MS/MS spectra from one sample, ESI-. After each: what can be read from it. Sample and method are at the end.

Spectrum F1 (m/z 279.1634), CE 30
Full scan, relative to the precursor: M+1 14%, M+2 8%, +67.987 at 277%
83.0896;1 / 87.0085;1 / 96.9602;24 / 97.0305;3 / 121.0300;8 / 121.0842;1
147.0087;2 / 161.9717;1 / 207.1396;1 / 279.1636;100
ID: C13H27O4S-; most likely C13H28O4S as [M-H]-. No structure assigned. Class: Organic sulfuric acids and derivatives. (p = 0.96). tR 7.8 min.
Fragment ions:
87.0085 = C3H3O3-
96.9602 = HO4S-
97.0305 = C5H5O2-
207.1396 = C13H19O2- (loss of H8O2S)
279.1636 = precursor
Structure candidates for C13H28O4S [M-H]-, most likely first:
tridecyl hydrogen sulfate, CCCCCCCCCCCCCOS(=O)(=O)O 0.14
not listed 0.86

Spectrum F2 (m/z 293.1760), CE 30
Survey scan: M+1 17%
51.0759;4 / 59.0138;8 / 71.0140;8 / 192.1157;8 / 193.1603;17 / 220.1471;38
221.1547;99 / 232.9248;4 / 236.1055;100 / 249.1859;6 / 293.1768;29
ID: No annotation. tR 7.3 min.

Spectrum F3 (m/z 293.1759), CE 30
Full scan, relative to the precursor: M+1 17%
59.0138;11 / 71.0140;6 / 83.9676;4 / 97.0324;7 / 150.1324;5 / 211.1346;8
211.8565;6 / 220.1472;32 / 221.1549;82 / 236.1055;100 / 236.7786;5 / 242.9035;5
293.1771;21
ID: C17H25O4-; most likely C17H26O4 as [M-H]-. No structure assigned. (p = 0.97). tR 7.1 min.
Fragment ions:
59.0138 = C2H3O2-
71.0140 = C3H3O2-
211.1346 = C12H19O3- (loss of C5H6O)
220.1472 = C14H20O2-•
221.1549 = C14H21O2- (loss of C3H4O2)
236.1055 = C13H16O4-•
293.1771 = precursor
Structure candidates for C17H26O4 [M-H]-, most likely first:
CC(C)(C)C1=CC(O)(CCC(=O)O)C=C(C(C)(C)C)C1=O 0.36
CCOC(=O)C1=CC(O)(C(C)(C)C)C(=O)C(C(C)(C)C)=C1 0.04
(3,5-ditert-butyl-4-hydroxyphenyl) 3-hydroxypropanoate, CC(C)(C)c1cc(OC(=O)CCO)cc(C(C)(C)C)c1O 0.04
not listed 0.56

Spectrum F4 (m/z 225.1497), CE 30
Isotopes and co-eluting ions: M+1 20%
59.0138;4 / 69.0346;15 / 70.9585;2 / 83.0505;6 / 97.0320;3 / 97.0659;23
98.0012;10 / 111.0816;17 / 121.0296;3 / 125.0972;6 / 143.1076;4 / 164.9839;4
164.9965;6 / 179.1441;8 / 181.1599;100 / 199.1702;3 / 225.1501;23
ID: The ion is C13H21O3-. (p = 1.00). tR 7.7 min.
Fragment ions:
59.0138 = C2H3O2-
69.0346 = C4H5O-
83.0505 = C5H7O-
97.0659 = C6H9O-
98.0012 = C4H2O3-•
111.0816 = C7H11O-
125.0972 = C8H13O-
179.1441 = C12H19O- (loss of CH2O2)
181.1599 = C12H21O- (loss of CO2)
225.1501 = precursor

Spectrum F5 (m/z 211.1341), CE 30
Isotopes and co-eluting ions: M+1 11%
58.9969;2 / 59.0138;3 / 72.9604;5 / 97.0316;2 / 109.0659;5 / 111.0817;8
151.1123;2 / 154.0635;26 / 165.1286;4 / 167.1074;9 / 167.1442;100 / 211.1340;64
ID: C12H19O3-; most likely C12H20O3 as [M-H]-. No structure assigned. (p = 0.96). tR 7.3 min.
Fragment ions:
109.0659 = C7H9O-
111.0817 = C7H11O-
154.0635 = C8H10O3-•
165.1286 = C11H17O- (loss of CH2O2)
167.1074 = C10H15O2- (loss of C2H4O)
167.1442 = C11H19O- (loss of CO2)
211.1340 = precursor
Structure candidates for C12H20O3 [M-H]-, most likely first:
2-tert-butyl-5,5-dimethyl-4-oxohex-2-enoic acid, CC(C)(C)C(=O)C=C(C(=O)O)C(C)(C)C 0.06
3,3-bis(2-methylpropyl)oxolane-2,5-dione, CC(C)CC1(CC(C)C)CC(=O)OC1=O 0.06
3,5-ditert-butyl-5-hydroxyfuran-2-one, CC(C)(C)C1=CC(O)(C(C)(C)C)OC1=O 0.06
3,4-ditert-butyloxolane-2,5-dione, CC(C)(C)C1C(=O)OC(=O)C1C(C)(C)C 0.03
not listed 0.79

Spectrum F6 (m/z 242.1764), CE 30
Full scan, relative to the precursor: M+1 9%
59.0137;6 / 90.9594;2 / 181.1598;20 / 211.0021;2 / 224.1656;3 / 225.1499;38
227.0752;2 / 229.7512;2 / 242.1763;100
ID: C13H24NO3-; most likely C13H25NO3 as [M-H]-. No structure assigned. Class: Fatty Acyls. (p = 0.98). tR 6.4 min.
Fragment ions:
59.0137 = C2H3O2-
181.1598 = C12H21O- (loss of CH3NO2)
224.1656 = C13H22NO2- (loss of H2O)
225.1499 = C13H21O3- (loss of NH3)
242.1763 = precursor
Structure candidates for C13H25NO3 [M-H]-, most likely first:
13-amino-13-oxotridecanoic acid, NC(=O)CCCCCCCCCCCC(=O)O (in silico) 0.17
not listed 0.83

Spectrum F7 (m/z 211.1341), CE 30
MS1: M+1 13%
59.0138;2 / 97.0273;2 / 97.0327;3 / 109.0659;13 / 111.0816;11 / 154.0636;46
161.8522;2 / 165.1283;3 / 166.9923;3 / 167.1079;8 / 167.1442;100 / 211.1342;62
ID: C12H19O3-; most likely C12H20O3 as [M-H]-. No structure assigned. (p = 0.98). tR 7.0 min.
Fragment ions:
109.0659 = C7H9O-
111.0816 = C7H11O-
154.0636 = C8H10O3-•
167.1079 = C10H15O2- (loss of C2H4O)
167.1442 = C11H19O- (loss of CO2)
211.1342 = precursor
Structure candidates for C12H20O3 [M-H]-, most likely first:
2-tert-butyl-5,5-dimethyl-4-oxohex-2-enoic acid, CC(C)(C)C(=O)C=C(C(=O)O)C(C)(C)C 0.06
3,3-bis(2-methylpropyl)oxolane-2,5-dione, CC(C)CC1(CC(C)C)CC(=O)OC1=O 0.06
3,5-ditert-butyl-5-hydroxyfuran-2-one, CC(C)(C)C1=CC(O)(C(C)(C)C)OC1=O 0.06
3,4-ditert-butyloxolane-2,5-dione, CC(C)(C)C1C(=O)OC(=O)C1C(C)(C)C 0.03
not listed 0.79

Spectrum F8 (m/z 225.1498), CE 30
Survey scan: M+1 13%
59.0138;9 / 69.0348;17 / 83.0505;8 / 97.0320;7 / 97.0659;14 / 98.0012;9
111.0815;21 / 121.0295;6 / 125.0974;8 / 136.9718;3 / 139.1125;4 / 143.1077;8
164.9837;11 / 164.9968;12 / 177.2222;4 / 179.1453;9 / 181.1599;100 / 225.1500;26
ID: The ion is C13H21O3-. (p = 1.00). tR 7.4 min.
Fragment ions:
59.0138 = C2H3O2-
69.0348 = C4H5O-
83.0505 = C5H7O-
97.0659 = C6H9O-
111.0815 = C7H11O-
121.0295 = C7H5O2-
125.0974 = C8H13O-
143.1077 = C8H15O2- (loss of C5H6O)
179.1453 = C12H19O- (loss of CH2O2)
181.1599 = C12H21O- (loss of CO2)
225.1500 = precursor

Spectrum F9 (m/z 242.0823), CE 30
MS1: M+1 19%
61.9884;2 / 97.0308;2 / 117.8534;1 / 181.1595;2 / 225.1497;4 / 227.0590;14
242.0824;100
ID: The ion is C14H12NO3-. (p = 0.96). tR 7.9 min.
Fragment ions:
227.0590 = C13H9NO3-•
242.0824 = precursor

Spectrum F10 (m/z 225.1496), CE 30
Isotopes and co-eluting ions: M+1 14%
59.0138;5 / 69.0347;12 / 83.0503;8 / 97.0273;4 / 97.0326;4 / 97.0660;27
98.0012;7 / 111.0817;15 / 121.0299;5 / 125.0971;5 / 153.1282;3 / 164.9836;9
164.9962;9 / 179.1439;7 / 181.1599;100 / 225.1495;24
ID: The ion is C13H21O3-. (p = 1.00). tR 7.9 min.
Fragment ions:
59.0138 = C2H3O2-
69.0347 = C4H5O-
83.0503 = C5H7O-
97.0660 = C6H9O-
111.0817 = C7H11O-
121.0299 = C7H5O2-
125.0971 = C8H13O-
179.1439 = C12H19O- (loss of CH2O2)
181.1599 = C12H21O- (loss of CO2)
225.1495 = precursor

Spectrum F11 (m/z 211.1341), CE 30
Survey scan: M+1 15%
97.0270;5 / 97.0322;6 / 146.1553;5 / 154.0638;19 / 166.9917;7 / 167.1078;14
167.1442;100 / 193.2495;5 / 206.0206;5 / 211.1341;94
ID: C12H19O3-; most likely C12H20O3 as [M-H]-. No structure assigned. (p = 0.95). tR 7.5 min.
Fragment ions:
154.0638 = C8H10O3-•
167.1078 = C10H15O2- (loss of C2H4O)
167.1442 = C11H19O- (loss of CO2)
211.1341 = precursor

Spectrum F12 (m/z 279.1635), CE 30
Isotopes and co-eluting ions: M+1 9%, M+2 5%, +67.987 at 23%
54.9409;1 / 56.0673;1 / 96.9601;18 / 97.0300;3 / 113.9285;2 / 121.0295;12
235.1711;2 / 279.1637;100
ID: C13H27O4S-; most likely C13H28O4S as [M-H]-. No structure assigned. Class: Organic sulfuric acids and derivatives. (p = 0.95). tR 7.7 min.
Fragment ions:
96.9601 = HO4S-
97.0300 = C5H5O2-
279.1637 = precursor
Structure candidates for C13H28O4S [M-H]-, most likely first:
tridecyl hydrogen sulfate, CCCCCCCCCCCCCOS(=O)(=O)O 0.14
not listed 0.86

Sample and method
Sample origin: Mus musculus
Mass spectrometer: Thermo Q Exactive Plus Orbitrap
Sample metadata: material: Neuro2A cells; time: 48 hours after transfection; strain: N2A Piezo1 knockout cell line; method: negative ionization, reversed phase lipidomics; chromatography: Reversed phase; Agilent InfinityLab Poroshell 120 EC-C18 (100 x 3mm,2.7um)
Title: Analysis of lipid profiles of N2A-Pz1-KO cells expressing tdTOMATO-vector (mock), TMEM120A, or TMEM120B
